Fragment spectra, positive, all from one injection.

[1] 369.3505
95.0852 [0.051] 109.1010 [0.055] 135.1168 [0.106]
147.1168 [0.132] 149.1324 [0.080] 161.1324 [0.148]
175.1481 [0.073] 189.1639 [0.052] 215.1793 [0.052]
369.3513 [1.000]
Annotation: Composition C27H45+; not identified further. Class: Steroids and steroid derivatives. Elutes at 1758 s.
Peak assignments: 369.3513 precursor; 215.1793 C16H23+; 189.1639 C14H21+; 175.1481 C13H19+; 161.1324 C12H17+; 149.1324 C11H17+; 147.1168 C11H15+; 135.1168 C10H15+; 109.1010 C8H13+; 95.0852 C7H11+

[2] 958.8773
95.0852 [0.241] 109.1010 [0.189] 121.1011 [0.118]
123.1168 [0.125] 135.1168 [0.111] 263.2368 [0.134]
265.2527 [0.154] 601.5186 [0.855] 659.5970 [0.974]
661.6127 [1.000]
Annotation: [M+NH4]+ of TG 58:3, C61H112O6 (rule-based lipid annotation). Elutes at 1757 s.
Peak assignments: 661.6127 C43H81O4+; 659.5970 C43H79O4+; 601.5186 C39H69O4+; 265.2527 C18H33O+; 263.2368 C18H31O+; 135.1168 C10H15+; 123.1168 C9H15+; 121.1011 C9H13+; 109.1010 C8H13+; 95.0852 C7H11+

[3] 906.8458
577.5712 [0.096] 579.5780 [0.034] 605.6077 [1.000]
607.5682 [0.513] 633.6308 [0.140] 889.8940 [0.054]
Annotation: Composition C57H112NO6+; not identified further. Elutes at 1752 s.
Peak assignments: 607.5682 C39H75O4+

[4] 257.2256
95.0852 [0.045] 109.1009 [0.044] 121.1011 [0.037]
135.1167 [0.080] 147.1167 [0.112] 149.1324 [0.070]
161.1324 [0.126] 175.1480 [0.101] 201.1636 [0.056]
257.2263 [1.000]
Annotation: Composition C19H29+; not identified further. Elutes at 1749 s.
Peak assignments: 257.2263 precursor; 201.1636 C15H21+ (C4H8 lost); 175.1480 C13H19+ (C6H10 lost); 161.1324 C12H17+ (C7H12 lost); 149.1324 C11H17+; 147.1167 C11H15+; 135.1167 C10H15+; 121.1011 C9H13+; 109.1009 C8H13+; 95.0852 C7H11+

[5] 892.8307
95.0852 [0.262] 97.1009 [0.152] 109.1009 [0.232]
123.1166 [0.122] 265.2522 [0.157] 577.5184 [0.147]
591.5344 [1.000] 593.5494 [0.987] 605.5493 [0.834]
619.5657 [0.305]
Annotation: Lipid: TG 53:1 (C56H106O6, [M+NH4]+). Elutes at 1730 s.
Peak assignments: 619.5657 C40H75O4+; 605.5493 C39H73O4+; 593.5494 C38H73O4+; 591.5344 C38H71O4+; 577.5184 C37H69O4+; 265.2522 C18H33O+; 123.1166 C9H15+; 109.1009 C8H13+; 97.1009 C7H13+; 95.0852 C7H11+

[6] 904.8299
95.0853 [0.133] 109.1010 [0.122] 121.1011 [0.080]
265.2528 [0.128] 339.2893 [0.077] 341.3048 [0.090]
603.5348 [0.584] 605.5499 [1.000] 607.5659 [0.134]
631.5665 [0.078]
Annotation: Level 3: TG 54:2 | C57H106O6 | [M+NH4]+. Elutes at 1731 s.
Peak assignments: 631.5665 C41H75O4+; 607.5659 C39H75O4+; 605.5499 C39H73O4+; 603.5348 C39H71O4+; 341.3048 C21H41O3+; 339.2893 C21H39O3+; 265.2528 C18H33O+; 121.1011 C9H13+; 109.1010 C8H13+; 95.0853 C7H11+

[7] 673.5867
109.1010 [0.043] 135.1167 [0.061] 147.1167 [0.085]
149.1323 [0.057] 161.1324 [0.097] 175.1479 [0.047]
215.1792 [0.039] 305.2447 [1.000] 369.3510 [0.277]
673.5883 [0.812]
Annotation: Ion C45H78NaO2+, likely [M+Na]+ of C45H78O2; structure open. Elutes at 1751 s.
Peak assignments: 673.5883 precursor; 369.3510 C27H45+; 305.2447 C18H34NaO2+; 175.1479 C13H19+; 161.1324 C12H17+; 149.1323 C11H17+; 147.1167 C11H15+; 135.1167 C10H15+; 109.1010 C8H13+

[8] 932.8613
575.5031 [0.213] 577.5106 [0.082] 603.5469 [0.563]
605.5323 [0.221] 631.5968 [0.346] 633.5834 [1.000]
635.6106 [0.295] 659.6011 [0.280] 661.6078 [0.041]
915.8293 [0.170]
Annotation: Lipid: TG 56:2 (C59H110O6, [M+NH4]+). Elutes at 1757 s.
Peak assignments: 633.5834 C41H77O4+; 575.5031 C37H67O4+

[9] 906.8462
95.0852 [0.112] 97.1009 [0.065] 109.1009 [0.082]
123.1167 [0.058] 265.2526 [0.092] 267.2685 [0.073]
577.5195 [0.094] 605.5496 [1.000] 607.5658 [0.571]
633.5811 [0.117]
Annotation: [M+NH4]+ of TG 54:1, C57H108O6 (rule-based lipid annotation). Elutes at 1761 s.
Peak assignments: 633.5811 C41H77O4+; 607.5658 C39H75O4+; 605.5496 C39H73O4+; 577.5195 C37H69O4+; 267.2685 C18H35O+; 265.2526 C18H33O+; 123.1167 C9H15+; 109.1009 C8H13+; 97.1009 C7H13+; 95.0852 C7H11+

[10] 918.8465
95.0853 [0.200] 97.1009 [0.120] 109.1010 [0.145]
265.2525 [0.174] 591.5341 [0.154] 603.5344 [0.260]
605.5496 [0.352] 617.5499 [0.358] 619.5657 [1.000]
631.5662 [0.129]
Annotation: Level 3: TG 55:2 | C58H108O6 | [M+NH4]+. Elutes at 1734 s.
Peak assignments: 631.5662 C41H75O4+; 619.5657 C40H75O4+; 617.5499 C40H73O4+; 605.5496 C39H73O4+; 603.5344 C39H71O4+; 591.5341 C38H71O4+; 265.2525 C18H33O+; 109.1010 C8H13+; 97.1009 C7H13+; 95.0853 C7H11+

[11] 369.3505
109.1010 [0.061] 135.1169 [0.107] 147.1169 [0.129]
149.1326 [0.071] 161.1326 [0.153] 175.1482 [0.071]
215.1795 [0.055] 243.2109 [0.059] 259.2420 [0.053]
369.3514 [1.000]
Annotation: Composition C27H45+; not identified further. Class: Steroids and steroid derivatives. Elutes at 1739 s.
Peak assignments: 369.3514 precursor; 259.2420 C19H31+; 243.2109 C18H27+; 215.1795 C16H23+; 175.1482 C13H19+; 161.1326 C12H17+; 149.1326 C11H17+; 147.1169 C11H15+; 135.1169 C10H15+; 109.1010 C8H13+

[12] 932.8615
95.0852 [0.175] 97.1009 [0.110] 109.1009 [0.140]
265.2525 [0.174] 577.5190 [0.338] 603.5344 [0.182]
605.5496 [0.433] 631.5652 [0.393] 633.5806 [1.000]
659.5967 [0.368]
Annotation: Lipid: TG 56:2 (C59H110O6, [M+NH4]+). Elutes at 1748 s.
Peak assignments: 659.5967 C43H79O4+; 633.5806 C41H77O4+; 631.5652 C41H75O4+; 605.5496 C39H73O4+; 603.5344 C39H71O4+; 577.5190 C37H69O4+; 265.2525 C18H33O+; 109.1009 C8H13+; 97.1009 C7H13+; 95.0852 C7H11+

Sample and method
MS platform: LTQ Velos ETD
Run type: pooled QC
Method: LC-MS/MS lipidomics positive mode
Title: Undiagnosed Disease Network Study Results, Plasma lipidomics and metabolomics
